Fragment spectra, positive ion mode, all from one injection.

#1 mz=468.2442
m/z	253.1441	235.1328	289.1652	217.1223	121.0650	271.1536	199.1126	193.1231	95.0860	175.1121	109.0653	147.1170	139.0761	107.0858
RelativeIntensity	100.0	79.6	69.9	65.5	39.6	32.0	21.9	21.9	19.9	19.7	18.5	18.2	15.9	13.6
C20H38NO11+; most likely C20H34O11 as [M+NH4]+. No structure assigned.
Peak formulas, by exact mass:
289.1652 = C14H25O6+
253.1441 = C14H21O4+
235.1328 = C14H19O3+
217.1223 = C14H17O2+
199.1126 = C14H15O+
193.1231 = C12H17O2+
175.1121 = C12H15O+
147.1170 = C11H15+
139.0761 = C8H11O2+
121.0650 = C8H9O+
109.0653 = C7H9O+
107.0858 = C8H11+
95.0860 = C7H11+

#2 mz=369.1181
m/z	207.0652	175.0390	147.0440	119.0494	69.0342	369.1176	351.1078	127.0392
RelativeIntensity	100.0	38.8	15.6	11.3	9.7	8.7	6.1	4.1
Composition C17H21O9+; not identified further. Class: Cinnamic acids and derivatives.
Peak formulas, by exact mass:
369.1176 = C17H21O9+ (precursor)
351.1078 = C17H19O8+ loss of H2O
207.0652 = C11H11O4+
175.0390 = C10H7O3+
147.0440 = C9H7O2+
127.0392 = C6H7O3+
119.0494 = C8H7O+
69.0342 = C4H5O+

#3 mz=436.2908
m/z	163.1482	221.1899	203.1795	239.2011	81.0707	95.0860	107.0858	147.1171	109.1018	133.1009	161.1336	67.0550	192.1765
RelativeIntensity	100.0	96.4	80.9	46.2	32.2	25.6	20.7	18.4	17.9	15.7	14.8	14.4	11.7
C21H42NO8+; most likely C21H38O8 as [M+NH4]+. No structure assigned. Class: Prenol lipids.
Peak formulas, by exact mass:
239.2011 = C15H27O2+
221.1899 = C15H25O+
203.1795 = C15H23+
163.1482 = C12H19+
161.1336 = C12H17+
147.1171 = C11H15+
133.1009 = C10H13+
109.1018 = C8H13+
107.0858 = C8H11+
95.0860 = C7H11+
81.0707 = C6H9+
67.0550 = C5H7+
Chance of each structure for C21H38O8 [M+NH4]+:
C=CC(C)(O)CCC=C(C)CCC(OC1OC(CO)C(O)C(O)C1O)C(C)(C)O, p=0.07
CC(C)(O)C1CCC2(C)C(O)CCC(C)(OC3OC(CO)C(O)C(O)C3O)C2C1, p=0.06
none of these, p=0.87
